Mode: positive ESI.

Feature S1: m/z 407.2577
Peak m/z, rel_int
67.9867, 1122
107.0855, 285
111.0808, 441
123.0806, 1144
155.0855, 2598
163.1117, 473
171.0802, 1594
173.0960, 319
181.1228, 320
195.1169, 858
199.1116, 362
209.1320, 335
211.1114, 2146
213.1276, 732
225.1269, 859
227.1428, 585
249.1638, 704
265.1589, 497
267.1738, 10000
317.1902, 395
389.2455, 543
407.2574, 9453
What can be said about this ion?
The ion is C27H35O3+. Class: Steroids and steroid derivatives. (p = 0.98). RT = 16.1 min.
Peaks:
- m/z 111.0808 C7H11O+
- m/z 123.0806 C8H11O+
- m/z 155.0855 C12H11+
- m/z 163.1117 C11H15O+
- m/z 171.0802 C12H11O+
- m/z 195.1169 C15H15+
- m/z 211.1114 C15H15O+ (loss of C12H20O2)
- m/z 213.1276 C15H17O+ (loss of C12H18O2)
- m/z 225.1269 C16H17O+ (loss of C11H18O2)
- m/z 227.1428 C16H19O+ (loss of C11H16O2)
- m/z 249.1638 C19H21+ (loss of C8H14O3)
- m/z 265.1589 C19H21O+ (loss of C8H14O2)
- m/z 267.1738 C19H23O+ (loss of C8H12O2)
- m/z 407.2574 precursor

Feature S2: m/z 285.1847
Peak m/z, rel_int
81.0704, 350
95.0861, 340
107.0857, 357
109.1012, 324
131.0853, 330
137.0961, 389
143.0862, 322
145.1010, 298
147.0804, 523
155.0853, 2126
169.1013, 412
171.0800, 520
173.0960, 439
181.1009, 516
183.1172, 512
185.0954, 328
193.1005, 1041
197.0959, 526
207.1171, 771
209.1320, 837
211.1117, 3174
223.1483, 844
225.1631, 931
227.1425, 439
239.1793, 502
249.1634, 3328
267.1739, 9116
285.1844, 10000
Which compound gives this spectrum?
The ion is C19H25O2+. (p = 1.00). RT = 16.2 min.
Peaks:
- m/z 137.0961 C9H13O+ (loss of C10H12O)
- m/z 147.0804 C10H11O+ (loss of C9H14O)
- m/z 155.0853 C12H11+ (loss of C7H14O2)
- m/z 169.1013 C13H13+ (loss of C6H12O2)
- m/z 171.0800 C12H11O+ (loss of C7H14O)
- m/z 173.0960 C12H13O+ (loss of C7H12O)
- m/z 181.1009 C14H13+ (loss of C5H12O2)
- m/z 183.1172 C14H15+ (loss of C5H10O2)
- m/z 197.0959 C14H13O+ (loss of C5H12O)
- m/z 207.1171 C16H15+ (loss of C3H10O2)
- m/z 209.1320 C16H17+ (loss of C3H8O2)
- m/z 211.1117 C15H15O+ (loss of C4H10O)
- m/z 223.1483 C17H19+ (loss of C2H6O2)
- m/z 225.1631 C17H21+ (loss of C2H4O2)
- m/z 227.1425 C16H19O+ (loss of C3H6O)
- m/z 239.1793 C18H23+ (loss of CH2O2)
- m/z 249.1634 C19H21+ (loss of 2 H2O)
- m/z 267.1739 C19H23O+ (loss of H2O)
- m/z 285.1844 precursor

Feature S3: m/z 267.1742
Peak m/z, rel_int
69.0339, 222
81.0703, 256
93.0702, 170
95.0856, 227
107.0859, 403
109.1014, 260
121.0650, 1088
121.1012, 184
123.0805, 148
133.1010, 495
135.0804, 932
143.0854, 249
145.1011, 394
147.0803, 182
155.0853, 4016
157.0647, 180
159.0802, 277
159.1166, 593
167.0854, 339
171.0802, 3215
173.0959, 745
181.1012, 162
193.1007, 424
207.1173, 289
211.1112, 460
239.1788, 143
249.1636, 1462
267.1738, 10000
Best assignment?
The ion is C19H23O+. Class: Steroids and steroid derivatives. (p = 1.00). RT = 16.2 min.
Peaks:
- m/z 69.0339 C4H5O+ (loss of C15H18)
- m/z 81.0703 C6H9+ (loss of C13H14O)
- m/z 93.0702 C7H9+ (loss of C12H14O)
- m/z 95.0856 C7H11+ (loss of C12H12O)
- m/z 107.0859 C8H11+ (loss of C11H12O)
- m/z 109.1014 C8H13+ (loss of C11H10O)
- m/z 121.0650 C8H9O+ (loss of C11H14)
- m/z 133.1010 C10H13+ (loss of C9H10O)
- m/z 135.0804 C9H11O+ (loss of C10H12)
- m/z 143.0854 C11H11+ (loss of C8H12O)
- m/z 145.1011 C11H13+ (loss of C8H10O)
- m/z 147.0803 C10H11O+ (loss of C9H12)
- m/z 155.0853 C12H11+ (loss of C7H12O)
- m/z 157.0647 C11H9O+ (loss of C8H14)
- m/z 159.0802 C11H11O+ (loss of C8H12)
- m/z 159.1166 C12H15+ (loss of C7H8O)
- m/z 167.0854 C13H11+ (loss of C6H12O)
- m/z 171.0802 C12H11O+ (loss of C7H12)
- m/z 173.0959 C12H13O+ (loss of C7H10)
- m/z 181.1012 C14H13+ (loss of C5H10O)
- m/z 193.1007 C15H13+ (loss of C4H10O)
- m/z 207.1173 C16H15+ (loss of C3H8O)
- m/z 211.1112 C15H15O+ (loss of C4H8)
- m/z 249.1636 C19H21+ (loss of H2O)
- m/z 267.1738 precursor

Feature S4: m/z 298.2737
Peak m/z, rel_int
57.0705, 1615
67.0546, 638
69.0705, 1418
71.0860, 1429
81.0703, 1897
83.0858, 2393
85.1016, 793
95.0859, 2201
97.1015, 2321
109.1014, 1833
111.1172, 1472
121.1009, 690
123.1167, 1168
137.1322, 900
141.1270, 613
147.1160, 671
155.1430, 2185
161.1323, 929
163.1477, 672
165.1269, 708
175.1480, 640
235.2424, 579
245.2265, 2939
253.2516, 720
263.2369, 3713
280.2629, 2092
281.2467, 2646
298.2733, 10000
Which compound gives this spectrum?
The ion is C18H36NO2+. (p = 1.00). RT = 16.3 min.
Peaks:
- m/z 57.0705 C4H9+
- m/z 67.0546 C5H7+
- m/z 69.0705 C5H9+
- m/z 71.0860 C5H11+
- m/z 81.0703 C6H9+
- m/z 83.0858 C6H11+
- m/z 85.1016 C6H13+
- m/z 95.0859 C7H11+
- m/z 97.1015 C7H13+
- m/z 109.1014 C8H13+ (loss of C10H23NO2)
- m/z 111.1172 C8H15+ (loss of C10H21NO2)
- m/z 123.1167 C9H15+ (loss of C9H21NO2)
- m/z 137.1322 C10H17+ (loss of C8H19NO2)
- m/z 141.1270 C9H17O+ (loss of C9H19NO)
- m/z 147.1160 C11H15+ (loss of C7H21NO2)
- m/z 155.1430 C10H19O+ (loss of C8H17NO)
- m/z 161.1323 C12H17+ (loss of C6H19NO2)
- m/z 163.1477 C12H19+ (loss of C6H17NO2)
- m/z 235.2424 C17H31+ (loss of CH5NO2)
- m/z 245.2265 C18H29+ (loss of 2 H2O + NH3)
- m/z 253.2516 C17H33O+ (loss of CH3NO)
- m/z 263.2369 C18H31O+ (loss of H2O + NH3)
- m/z 280.2629 C18H34NO+ (loss of H2O)
- m/z 281.2467 C18H33O2+ (loss of NH3)
- m/z 298.2733 precursor

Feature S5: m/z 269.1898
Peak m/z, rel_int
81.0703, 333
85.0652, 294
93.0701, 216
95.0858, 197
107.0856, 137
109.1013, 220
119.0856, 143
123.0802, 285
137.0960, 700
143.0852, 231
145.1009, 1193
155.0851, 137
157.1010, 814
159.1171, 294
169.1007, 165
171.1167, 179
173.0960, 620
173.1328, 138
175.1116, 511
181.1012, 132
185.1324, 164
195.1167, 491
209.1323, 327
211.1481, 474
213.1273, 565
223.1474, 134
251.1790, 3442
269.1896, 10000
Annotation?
The ion is C19H25O+. (p = 1.00). RT = 16.3 min.
Peaks:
- m/z 81.0703 C6H9+ (loss of C13H16O)
- m/z 85.0652 C5H9O+ (loss of C14H16)
- m/z 93.0701 C7H9+ (loss of C12H16O)
- m/z 95.0858 C7H11+ (loss of C12H14O)
- m/z 109.1013 C8H13+ (loss of C11H12O)
- m/z 119.0856 C9H11+ (loss of C10H14O)
- m/z 123.0802 C8H11O+ (loss of C11H14)
- m/z 137.0960 C9H13O+ (loss of C10H12)
- m/z 143.0852 C11H11+ (loss of C8H14O)
- m/z 145.1009 C11H13+ (loss of C8H12O)
- m/z 157.1010 C12H13+ (loss of C7H12O)
- m/z 159.1171 C12H15+ (loss of C7H10O)
- m/z 169.1007 C13H13+ (loss of C6H12O)
- m/z 171.1167 C13H15+ (loss of C6H10O)
- m/z 173.0960 C12H13O+ (loss of C7H12)
- m/z 173.1328 C13H17+ (loss of C6H8O)
- m/z 175.1116 C12H15O+ (loss of C7H10)
- m/z 185.1324 C14H17+ (loss of C5H8O)
- m/z 195.1167 C15H15+ (loss of C4H10O)
- m/z 209.1323 C16H17+ (loss of C3H8O)
- m/z 211.1481 C16H19+ (loss of C3H6O)
- m/z 213.1273 C15H17O+ (loss of C4H8)
- m/z 251.1790 C19H23+ (loss of H2O)
- m/z 269.1896 precursor

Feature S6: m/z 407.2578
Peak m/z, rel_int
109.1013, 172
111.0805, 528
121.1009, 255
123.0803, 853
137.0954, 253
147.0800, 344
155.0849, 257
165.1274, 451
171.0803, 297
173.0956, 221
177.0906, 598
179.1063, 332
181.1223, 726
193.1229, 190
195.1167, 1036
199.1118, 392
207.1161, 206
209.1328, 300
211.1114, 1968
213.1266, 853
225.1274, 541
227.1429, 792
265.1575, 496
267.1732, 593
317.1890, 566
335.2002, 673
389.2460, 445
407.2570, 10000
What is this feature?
The ion is C27H35O3+. (p = 1.00). RT = 16.3 min.
Peaks:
- m/z 109.1013 C8H13+
- m/z 111.0805 C7H11O+
- m/z 123.0803 C8H11O+
- m/z 137.0954 C9H13O+
- m/z 147.0800 C10H11O+
- m/z 155.0849 C12H11+
- m/z 165.1274 C11H17O+
- m/z 171.0803 C12H11O+
- m/z 173.0956 C12H13O+
- m/z 177.0906 C11H13O2+
- m/z 179.1063 C11H15O2+
- m/z 181.1223 C11H17O2+
- m/z 193.1229 C12H17O2+
- m/z 195.1167 C15H15+
- m/z 199.1118 C14H15O+
- m/z 207.1161 C16H15+
- m/z 209.1328 C16H17+ (loss of C11H18O3)
- m/z 211.1114 C15H15O+ (loss of C12H20O2)
- m/z 213.1266 C15H17O+ (loss of C12H18O2)
- m/z 225.1274 C16H17O+ (loss of C11H18O2)
- m/z 227.1429 C16H19O+ (loss of C11H16O2)
- m/z 317.1890 C23H25O+ (loss of C4H10O2)
- m/z 335.2002 C23H27O2+ (loss of C4H8O)
- m/z 407.2570 precursor

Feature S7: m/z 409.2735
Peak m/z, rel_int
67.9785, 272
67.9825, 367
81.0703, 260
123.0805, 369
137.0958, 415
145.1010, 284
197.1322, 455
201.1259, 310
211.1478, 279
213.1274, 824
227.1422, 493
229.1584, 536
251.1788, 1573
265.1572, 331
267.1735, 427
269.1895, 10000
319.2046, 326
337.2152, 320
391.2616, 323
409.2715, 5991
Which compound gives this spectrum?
The ion is C27H37O3+. (p = 0.98). RT = 16.3 min.
Peaks:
- m/z 137.0958 C9H13O+
- m/z 197.1322 C15H17+
- m/z 213.1274 C15H17O+ (loss of C12H20O2)
- m/z 227.1422 C16H19O+ (loss of C11H18O2)
- m/z 229.1584 C16H21O+ (loss of C11H16O2)
- m/z 251.1788 C19H23+ (loss of C8H14O3)
- m/z 267.1735 C19H23O+ (loss of C8H14O2)
- m/z 269.1895 C19H25O+ (loss of C8H12O2)
- m/z 409.2715 precursor

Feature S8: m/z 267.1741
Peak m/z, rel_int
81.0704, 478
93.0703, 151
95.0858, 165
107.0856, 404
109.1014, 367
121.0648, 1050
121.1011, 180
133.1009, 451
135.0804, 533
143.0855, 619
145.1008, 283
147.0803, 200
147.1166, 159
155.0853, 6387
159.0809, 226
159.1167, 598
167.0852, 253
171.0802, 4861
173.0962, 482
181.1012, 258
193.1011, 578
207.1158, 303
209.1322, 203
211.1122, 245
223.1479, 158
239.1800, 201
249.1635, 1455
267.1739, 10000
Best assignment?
The ion is C19H23O+. Class: Steroids and steroid derivatives. (p = 1.00). RT = 16.4 min.
Peaks:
- m/z 81.0704 C6H9+ (loss of C13H14O)
- m/z 107.0856 C8H11+ (loss of C11H12O)
- m/z 109.1014 C8H13+ (loss of C11H10O)
- m/z 121.0648 C8H9O+ (loss of C11H14)
- m/z 133.1009 C10H13+ (loss of C9H10O)
- m/z 135.0804 C9H11O+ (loss of C10H12)
- m/z 143.0855 C11H11+ (loss of C8H12O)
- m/z 145.1008 C11H13+ (loss of C8H10O)
- m/z 155.0853 C12H11+ (loss of C7H12O)
- m/z 159.1167 C12H15+ (loss of C7H8O)
- m/z 171.0802 C12H11O+ (loss of C7H12)
- m/z 173.0962 C12H13O+ (loss of C7H10)
- m/z 181.1012 C14H13+ (loss of C5H10O)
- m/z 193.1011 C15H13+ (loss of C4H10O)
- m/z 207.1158 C16H15+ (loss of C3H8O)
- m/z 249.1635 C19H21+ (loss of H2O)
- m/z 267.1739 precursor

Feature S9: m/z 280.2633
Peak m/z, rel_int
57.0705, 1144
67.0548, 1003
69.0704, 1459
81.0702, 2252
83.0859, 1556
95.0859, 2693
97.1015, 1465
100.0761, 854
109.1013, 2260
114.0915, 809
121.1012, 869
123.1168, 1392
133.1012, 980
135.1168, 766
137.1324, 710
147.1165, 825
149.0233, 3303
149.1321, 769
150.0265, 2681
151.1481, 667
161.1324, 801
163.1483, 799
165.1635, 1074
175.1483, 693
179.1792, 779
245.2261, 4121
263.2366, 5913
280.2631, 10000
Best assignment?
The ion is C18H34NO+. (p = 1.00). RT = 16.4 min.
Peaks:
- m/z 57.0705 C4H9+
- m/z 67.0548 C5H7+
- m/z 69.0704 C5H9+
- m/z 81.0702 C6H9+ (loss of C12H25NO)
- m/z 83.0859 C6H11+ (loss of C12H23NO)
- m/z 95.0859 C7H11+ (loss of C11H23NO)
- m/z 97.1015 C7H13+ (loss of C11H21NO)
- m/z 100.0761 C5H10NO+ (loss of C13H24)
- m/z 109.1013 C8H13+ (loss of C10H21NO)
- m/z 114.0915 C6H12NO+ (loss of C12H22)
- m/z 123.1168 C9H15+ (loss of C9H19NO)
- m/z 133.1012 C10H13+ (loss of C8H21NO)
- m/z 135.1168 C10H15+ (loss of C8H19NO)
- m/z 137.1324 C10H17+ (loss of C8H17NO)
- m/z 147.1165 C11H15+ (loss of C7H19NO)
- m/z 149.1321 C11H17+ (loss of C7H17NO)
- m/z 151.1481 C11H19+ (loss of C7H15NO)
- m/z 163.1483 C12H19+ (loss of C6H15NO)
- m/z 165.1635 C12H21+ (loss of C6H13NO)
- m/z 179.1792 C13H23+ (loss of C5H11NO)
- m/z 245.2261 C18H29+ (loss of H2O + NH3)
- m/z 263.2366 C18H31O+ (loss of NH3)
- m/z 280.2631 precursor

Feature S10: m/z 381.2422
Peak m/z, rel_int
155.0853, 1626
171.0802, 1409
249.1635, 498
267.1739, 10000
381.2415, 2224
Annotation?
The ion is C25H33O3+. (p = 0.90). RT = 16.4 min.
Peaks:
- m/z 155.0853 C12H11+
- m/z 171.0802 C12H11O+
- m/z 249.1635 C19H21+ (loss of C6H12O3)
- m/z 267.1739 C19H23O+ (loss of C6H10O2)
- m/z 381.2415 precursor

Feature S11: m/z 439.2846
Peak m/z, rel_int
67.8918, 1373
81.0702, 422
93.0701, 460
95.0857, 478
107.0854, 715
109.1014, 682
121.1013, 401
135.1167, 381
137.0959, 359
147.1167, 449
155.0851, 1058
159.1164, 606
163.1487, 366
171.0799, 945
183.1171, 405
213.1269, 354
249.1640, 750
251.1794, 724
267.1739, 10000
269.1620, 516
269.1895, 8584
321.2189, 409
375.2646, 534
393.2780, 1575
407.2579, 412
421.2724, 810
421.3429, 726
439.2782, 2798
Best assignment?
The ion is C28H39O4+. (p = 0.99). RT = 16.4 min.
Peaks:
- m/z 81.0702 C6H9+
- m/z 93.0701 C7H9+
- m/z 95.0857 C7H11+
- m/z 107.0854 C8H11+
- m/z 109.1014 C8H13+
- m/z 147.1167 C11H15+
- m/z 155.0851 C12H11+
- m/z 159.1164 C12H15+
- m/z 171.0799 C12H11O+
- m/z 183.1171 C14H15+
- m/z 249.1640 C19H21+ (loss of C9H18O4)
- m/z 251.1794 C19H23+ (loss of C9H16O4)
- m/z 267.1739 C19H23O+ (loss of C9H16O3)
- m/z 269.1895 C19H25O+ (loss of C9H14O3)
- m/z 393.2780 C27H37O2+ (loss of CH2O2)
- m/z 407.2579 C27H35O3+ (loss of CH4O)
- m/z 421.2724 C28H37O3+ (loss of H2O)

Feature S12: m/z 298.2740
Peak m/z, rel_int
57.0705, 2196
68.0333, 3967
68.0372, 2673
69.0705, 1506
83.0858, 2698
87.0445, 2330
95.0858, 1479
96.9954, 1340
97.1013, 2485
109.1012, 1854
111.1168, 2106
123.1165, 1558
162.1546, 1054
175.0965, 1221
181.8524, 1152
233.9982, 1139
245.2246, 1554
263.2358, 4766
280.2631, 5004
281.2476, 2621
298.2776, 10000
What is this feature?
The ion is C18H36NO2+. (p = 0.99). RT = 16.5 min.
Peaks:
- m/z 57.0705 C4H9+
- m/z 69.0705 C5H9+
- m/z 83.0858 C6H11+
- m/z 87.0445 C4H7O2+
- m/z 95.0858 C7H11+
- m/z 97.1013 C7H13+
- m/z 109.1012 C8H13+ (loss of C10H23NO2)
- m/z 111.1168 C8H15+ (loss of C10H21NO2)
- m/z 123.1165 C9H15+ (loss of C9H21NO2)
- m/z 280.2631 C18H34NO+ (loss of H2O)
- m/z 281.2476 C18H33O2+ (loss of NH3)
- m/z 298.2776 precursor

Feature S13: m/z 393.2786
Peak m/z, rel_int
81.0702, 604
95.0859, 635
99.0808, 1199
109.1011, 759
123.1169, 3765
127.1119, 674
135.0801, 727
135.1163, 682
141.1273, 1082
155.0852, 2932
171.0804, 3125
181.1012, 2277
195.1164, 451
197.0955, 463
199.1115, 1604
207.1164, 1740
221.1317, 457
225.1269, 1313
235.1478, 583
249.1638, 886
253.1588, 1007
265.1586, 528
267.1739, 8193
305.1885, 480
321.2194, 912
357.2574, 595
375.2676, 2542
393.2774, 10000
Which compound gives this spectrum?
The ion is C27H37O2+. (p = 0.98). RT = 16.5 min.
Peaks:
- m/z 81.0702 C6H9+
- m/z 95.0859 C7H11+
- m/z 99.0808 C6H11O+
- m/z 109.1011 C8H13+
- m/z 123.1169 C9H15+
- m/z 127.1119 C8H15O+
- m/z 135.0801 C9H11O+
- m/z 135.1163 C10H15+
- m/z 141.1273 C9H17O+
- m/z 155.0852 C12H11+
- m/z 171.0804 C12H11O+
- m/z 181.1012 C14H13+
- m/z 195.1164 C15H15+ (loss of C12H22O2)
- m/z 197.0955 C14H13O+ (loss of C13H24O)
- m/z 199.1115 C14H15O+ (loss of C13H22O)
- m/z 207.1164 C16H15+ (loss of C11H22O2)
- m/z 221.1317 C17H17+ (loss of C10H20O2)
- m/z 225.1269 C16H17O+ (loss of C11H20O)
- m/z 235.1478 C18H19+ (loss of C9H18O2)
- m/z 249.1638 C19H21+ (loss of C8H16O2)
- m/z 253.1588 C18H21O+ (loss of C9H16O)
- m/z 265.1586 C19H21O+ (loss of C8H16O)
- m/z 267.1739 C19H23O+ (loss of C8H14O)
- m/z 357.2574 C27H33+ (loss of 2 H2O)
- m/z 375.2676 C27H35O+ (loss of H2O)
- m/z 393.2774 precursor

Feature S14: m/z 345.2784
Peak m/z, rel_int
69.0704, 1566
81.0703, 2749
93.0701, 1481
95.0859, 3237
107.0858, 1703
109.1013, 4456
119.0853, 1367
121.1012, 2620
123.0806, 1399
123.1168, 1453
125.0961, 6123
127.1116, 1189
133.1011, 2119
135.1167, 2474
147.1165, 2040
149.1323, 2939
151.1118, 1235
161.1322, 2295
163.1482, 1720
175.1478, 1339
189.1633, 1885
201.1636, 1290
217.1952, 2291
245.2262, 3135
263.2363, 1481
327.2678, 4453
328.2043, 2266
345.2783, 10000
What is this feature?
The ion is C23H37O2+. (p = 0.98). RT = 16.5 min.
Peaks:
- m/z 69.0704 C5H9+
- m/z 81.0703 C6H9+
- m/z 93.0701 C7H9+
- m/z 95.0859 C7H11+
- m/z 107.0858 C8H11+
- m/z 109.1013 C8H13+
- m/z 119.0853 C9H11+
- m/z 123.0806 C8H11O+
- m/z 123.1168 C9H15+
- m/z 125.0961 C8H13O+
- m/z 127.1116 C8H15O+
- m/z 133.1011 C10H13+
- m/z 135.1167 C10H15+
- m/z 147.1165 C11H15+ (loss of C12H22O2)
- m/z 149.1323 C11H17+ (loss of C12H20O2)
- m/z 151.1118 C10H15O+ (loss of C13H22O)
- m/z 161.1322 C12H17+ (loss of C11H20O2)
- m/z 163.1482 C12H19+ (loss of C11H18O2)
- m/z 175.1478 C13H19+ (loss of C10H18O2)
- m/z 189.1633 C14H21+ (loss of C9H16O2)
- m/z 201.1636 C15H21+ (loss of C8H16O2)
- m/z 217.1952 C16H25+ (loss of C7H12O2)
- m/z 245.2262 C18H29+ (loss of C5H8O2)
- m/z 263.2363 C18H31O+ (loss of C5H6O)
- m/z 327.2678 C23H35O+ (loss of H2O)
- m/z 345.2783 precursor

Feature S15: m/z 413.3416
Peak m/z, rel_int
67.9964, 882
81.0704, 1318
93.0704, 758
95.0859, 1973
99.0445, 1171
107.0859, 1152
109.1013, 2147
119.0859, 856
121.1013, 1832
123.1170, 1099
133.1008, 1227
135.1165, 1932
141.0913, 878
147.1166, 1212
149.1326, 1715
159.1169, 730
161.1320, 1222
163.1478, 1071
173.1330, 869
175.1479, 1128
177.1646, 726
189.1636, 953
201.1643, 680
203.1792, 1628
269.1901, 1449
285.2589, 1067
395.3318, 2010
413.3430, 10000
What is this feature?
Tentative composition C28H45O2+. (p = 0.76). RT = 16.6 min.
Peaks:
- m/z 81.0704 C6H9+
- m/z 93.0704 C7H9+
- m/z 95.0859 C7H11+
- m/z 99.0445 C5H7O2+
- m/z 107.0859 C8H11+
- m/z 109.1013 C8H13+
- m/z 119.0859 C9H11+
- m/z 123.1170 C9H15+
- m/z 133.1008 C10H13+
- m/z 135.1165 C10H15+
- m/z 141.0913 C8H13O2+
- m/z 147.1166 C11H15+
- m/z 149.1326 C11H17+
- m/z 159.1169 C12H15+
- m/z 161.1320 C12H17+
- m/z 163.1478 C12H19+
- m/z 173.1330 C13H17+
- m/z 175.1479 C13H19+
- m/z 177.1646 C13H21+
- m/z 189.1636 C14H21+
- m/z 201.1643 C15H21+
- m/z 203.1792 C15H23+
- m/z 269.1901 C19H25O+ (loss of C9H20O)
- m/z 395.3318 C28H43O+ (loss of H2O)
- m/z 413.3430 precursor

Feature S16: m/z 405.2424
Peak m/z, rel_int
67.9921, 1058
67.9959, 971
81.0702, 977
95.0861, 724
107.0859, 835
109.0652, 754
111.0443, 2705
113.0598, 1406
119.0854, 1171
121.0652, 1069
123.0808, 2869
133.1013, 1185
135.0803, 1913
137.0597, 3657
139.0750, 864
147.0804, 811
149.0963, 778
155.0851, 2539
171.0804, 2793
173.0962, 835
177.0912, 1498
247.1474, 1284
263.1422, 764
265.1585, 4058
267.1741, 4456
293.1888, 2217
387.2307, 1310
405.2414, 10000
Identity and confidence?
Tentative composition C27H33O3+. (p = 0.63). RT = 16.6 min.
Peaks:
- m/z 81.0702 C6H9+
- m/z 95.0861 C7H11+
- m/z 107.0859 C8H11+
- m/z 109.0652 C7H9O+
- m/z 111.0443 C6H7O2+
- m/z 113.0598 C6H9O2+
- m/z 119.0854 C9H11+
- m/z 121.0652 C8H9O+
- m/z 123.0808 C8H11O+
- m/z 133.1013 C10H13+
- m/z 135.0803 C9H11O+
- m/z 137.0597 C8H9O2+
- m/z 139.0750 C8H11O2+
- m/z 147.0804 C10H11O+
- m/z 149.0963 C10H13O+
- m/z 155.0851 C12H11+
- m/z 171.0804 C12H11O+
- m/z 173.0962 C12H13O+
- m/z 177.0912 C11H13O2+
- m/z 247.1474 C19H19+ (loss of C8H14O3)
- m/z 263.1422 C19H19O+ (loss of C8H14O2)
- m/z 265.1585 C19H21O+ (loss of C8H12O2)
- m/z 267.1741 C19H23O+ (loss of C8H10O2)
- m/z 387.2307 C27H31O2+ (loss of H2O)
- m/z 405.2414 precursor

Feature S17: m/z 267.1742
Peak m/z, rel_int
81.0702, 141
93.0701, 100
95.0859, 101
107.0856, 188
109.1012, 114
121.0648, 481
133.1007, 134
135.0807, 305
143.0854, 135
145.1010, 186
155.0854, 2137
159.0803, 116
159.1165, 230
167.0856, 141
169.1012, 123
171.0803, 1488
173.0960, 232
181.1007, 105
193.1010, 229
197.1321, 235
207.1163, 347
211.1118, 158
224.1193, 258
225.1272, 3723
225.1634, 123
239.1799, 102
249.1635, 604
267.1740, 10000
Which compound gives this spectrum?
The ion is C19H23O+. Class: Steroids and steroid derivatives. (p = 1.00). RT = 16.6 min.
Peaks:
- m/z 107.0856 C8H11+ (loss of C11H12O)
- m/z 121.0648 C8H9O+ (loss of C11H14)
- m/z 135.0807 C9H11O+ (loss of C10H12)
- m/z 145.1010 C11H13+ (loss of C8H10O)
- m/z 155.0854 C12H11+ (loss of C7H12O)
- m/z 159.1165 C12H15+ (loss of C7H8O)
- m/z 171.0803 C12H11O+ (loss of C7H12)
- m/z 173.0960 C12H13O+ (loss of C7H10)
- m/z 193.1010 C15H13+ (loss of C4H10O)
- m/z 197.1321 C15H17+ (loss of C4H6O)
- m/z 207.1163 C16H15+ (loss of C3H8O)
- m/z 211.1118 C15H15O+ (loss of C4H8)
- m/z 225.1272 C16H17O+ (loss of C3H6)
- m/z 249.1635 C19H21+ (loss of H2O)
- m/z 267.1740 precursor

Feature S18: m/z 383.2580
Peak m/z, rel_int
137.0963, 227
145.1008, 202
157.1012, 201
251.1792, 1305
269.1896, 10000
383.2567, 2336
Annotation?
The ion is C25H35O3+. Class: Steroids and steroid derivatives. (p = 0.97). RT = 16.7 min.
Peaks:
- m/z 251.1792 C19H23+ (loss of C6H12O3)
- m/z 269.1896 C19H25O+ (loss of C6H10O2)
- m/z 383.2567 precursor

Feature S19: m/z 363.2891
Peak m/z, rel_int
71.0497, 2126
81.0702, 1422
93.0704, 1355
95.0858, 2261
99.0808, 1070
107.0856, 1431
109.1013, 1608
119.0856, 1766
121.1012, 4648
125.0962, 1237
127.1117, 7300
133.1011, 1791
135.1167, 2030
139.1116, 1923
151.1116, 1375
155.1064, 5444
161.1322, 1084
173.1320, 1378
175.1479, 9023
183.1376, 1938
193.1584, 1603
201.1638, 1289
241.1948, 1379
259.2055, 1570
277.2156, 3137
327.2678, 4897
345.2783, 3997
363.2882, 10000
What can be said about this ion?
Tentative composition C23H39O3+. (p = 0.86). RT = 16.7 min.
Peaks:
- m/z 71.0497 C4H7O+
- m/z 81.0702 C6H9+
- m/z 93.0704 C7H9+
- m/z 95.0858 C7H11+
- m/z 99.0808 C6H11O+
- m/z 107.0856 C8H11+
- m/z 109.1013 C8H13+
- m/z 119.0856 C9H11+
- m/z 125.0962 C8H13O+
- m/z 127.1117 C8H15O+
- m/z 133.1011 C10H13+
- m/z 135.1167 C10H15+
- m/z 139.1116 C9H15O+
- m/z 151.1116 C10H15O+
- m/z 155.1064 C9H15O2+
- m/z 161.1322 C12H17+
- m/z 173.1320 C13H17+ (loss of C10H22O3)
- m/z 175.1479 C13H19+ (loss of C10H20O3)
- m/z 183.1376 C11H19O2+ (loss of C12H20O)
- m/z 193.1584 C13H21O+ (loss of C10H18O2)
- m/z 201.1638 C15H21+ (loss of C8H18O3)
- m/z 259.2055 C18H27O+ (loss of C5H12O2)
- m/z 277.2156 C18H29O2+ (loss of C5H10O)
- m/z 327.2678 C23H35O+ (loss of 2 H2O)
- m/z 345.2783 C23H37O2+ (loss of H2O)
- m/z 363.2882 precursor

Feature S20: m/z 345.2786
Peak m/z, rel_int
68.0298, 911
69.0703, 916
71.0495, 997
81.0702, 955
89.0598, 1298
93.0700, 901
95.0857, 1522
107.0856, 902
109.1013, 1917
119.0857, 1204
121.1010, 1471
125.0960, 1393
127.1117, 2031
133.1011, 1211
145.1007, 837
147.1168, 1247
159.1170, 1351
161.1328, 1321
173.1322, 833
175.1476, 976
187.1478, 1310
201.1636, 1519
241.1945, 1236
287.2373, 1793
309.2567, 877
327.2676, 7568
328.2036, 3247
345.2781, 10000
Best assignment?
The ion is C23H37O2+. (p = 0.98). RT = 16.7 min.
Peaks:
- m/z 69.0703 C5H9+
- m/z 71.0495 C4H7O+
- m/z 81.0702 C6H9+
- m/z 93.0700 C7H9+
- m/z 95.0857 C7H11+
- m/z 107.0856 C8H11+
- m/z 109.1013 C8H13+
- m/z 119.0857 C9H11+
- m/z 125.0960 C8H13O+
- m/z 127.1117 C8H15O+
- m/z 133.1011 C10H13+
- m/z 145.1007 C11H13+
- m/z 147.1168 C11H15+ (loss of C12H22O2)
- m/z 159.1170 C12H15+ (loss of C11H22O2)
- m/z 161.1328 C12H17+ (loss of C11H20O2)
- m/z 173.1322 C13H17+ (loss of C10H20O2)
- m/z 175.1476 C13H19+ (loss of C10H18O2)
- m/z 187.1478 C14H19+ (loss of C9H18O2)
- m/z 201.1636 C15H21+ (loss of C8H16O2)
- m/z 241.1945 C18H25+ (loss of C5H12O2)
- m/z 287.2373 C20H31O+ (loss of C3H6O)
- m/z 309.2567 C23H33+ (loss of 2 H2O)
- m/z 327.2676 C23H35O+ (loss of H2O)
- m/z 345.2781 precursor

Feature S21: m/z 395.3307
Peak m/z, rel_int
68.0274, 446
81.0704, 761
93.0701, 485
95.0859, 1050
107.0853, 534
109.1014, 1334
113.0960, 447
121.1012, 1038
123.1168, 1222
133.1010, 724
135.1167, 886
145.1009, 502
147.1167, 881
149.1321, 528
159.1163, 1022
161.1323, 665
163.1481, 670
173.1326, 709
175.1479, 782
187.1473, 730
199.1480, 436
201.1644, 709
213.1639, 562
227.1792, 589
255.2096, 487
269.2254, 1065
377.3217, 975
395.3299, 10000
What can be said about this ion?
The ion is C28H43O+. (p = 0.99). RT = 16.7 min.
Ranked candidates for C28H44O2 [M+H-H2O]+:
- 0.07 CC(=O)CCC=C(C)CCC=C(C)CCC=C(C)CCC=C(C)CCC=C(C)C=O
- 0.04 25-hydroxyvitamin D2, C=C1CCC(O)CC1=CC=C1CCCC2(C)C1CCC2C(C)C=CC(C)C(C)(C)O
- 0.89 something else
Peaks:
- m/z 81.0704 C6H9+
- m/z 93.0701 C7H9+
- m/z 95.0859 C7H11+
- m/z 107.0853 C8H11+
- m/z 109.1014 C8H13+
- m/z 113.0960 C7H13O+
- m/z 123.1168 C9H15+
- m/z 133.1010 C10H13+
- m/z 135.1167 C10H15+
- m/z 145.1009 C11H13+
- m/z 147.1167 C11H15+
- m/z 149.1321 C11H17+
- m/z 159.1163 C12H15+
- m/z 161.1323 C12H17+
- m/z 163.1481 C12H19+
- m/z 173.1326 C13H17+
- m/z 175.1479 C13H19+
- m/z 187.1473 C14H19+
- m/z 199.1480 C15H19+ (loss of C13H24O)
- m/z 201.1644 C15H21+ (loss of C13H22O)
- m/z 213.1639 C16H21+ (loss of C12H22O)
- m/z 227.1792 C17H23+ (loss of C11H20O)
- m/z 269.2254 C20H29+ (loss of C8H14O)
- m/z 395.3299 precursor

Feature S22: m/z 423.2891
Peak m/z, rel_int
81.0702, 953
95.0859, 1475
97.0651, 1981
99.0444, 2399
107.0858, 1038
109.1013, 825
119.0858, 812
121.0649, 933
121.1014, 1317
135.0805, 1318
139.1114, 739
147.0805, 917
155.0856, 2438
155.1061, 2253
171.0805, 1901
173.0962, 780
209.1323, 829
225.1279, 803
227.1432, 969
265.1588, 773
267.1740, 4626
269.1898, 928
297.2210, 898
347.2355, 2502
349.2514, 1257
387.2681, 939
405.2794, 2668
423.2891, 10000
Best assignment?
The ion is C28H39O3+. Class: Steroids and steroid derivatives. (p = 1.00). RT = 16.7 min.
Peaks:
- m/z 81.0702 C6H9+
- m/z 95.0859 C7H11+
- m/z 97.0651 C6H9O+
- m/z 99.0444 C5H7O2+
- m/z 107.0858 C8H11+
- m/z 109.1013 C8H13+
- m/z 119.0858 C9H11+
- m/z 121.0649 C8H9O+
- m/z 135.0805 C9H11O+
- m/z 139.1114 C9H15O+
- m/z 147.0805 C10H11O+
- m/z 155.0856 C12H11+
- m/z 155.1061 C9H15O2+
- m/z 171.0805 C12H11O+
- m/z 173.0962 C12H13O+
- m/z 209.1323 C16H17+
- m/z 225.1279 C16H17O+ (loss of C12H22O2)
- m/z 227.1432 C16H19O+ (loss of C12H20O2)
- m/z 265.1588 C19H21O+ (loss of C9H18O2)
- m/z 267.1740 C19H23O+ (loss of C9H16O2)
- m/z 269.1898 C19H25O+ (loss of C9H14O2)
- m/z 297.2210 C21H29O+ (loss of C7H10O2)
- m/z 349.2514 C25H33O+ (loss of C3H6O2)
- m/z 387.2681 C28H35O+ (loss of 2 H2O)
- m/z 405.2794 C28H37O2+ (loss of H2O)
- m/z 423.2891 precursor

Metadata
Species: Solanum capsicoides
MS platform: Q Exactive Plus
Study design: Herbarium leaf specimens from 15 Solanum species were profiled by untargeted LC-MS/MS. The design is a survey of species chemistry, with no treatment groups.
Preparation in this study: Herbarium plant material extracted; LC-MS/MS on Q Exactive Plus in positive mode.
Material: herbarium plant specimen
Method: positive mode, Q Exactive Plus
Study: RFA Herbarium Solanum samples 2018
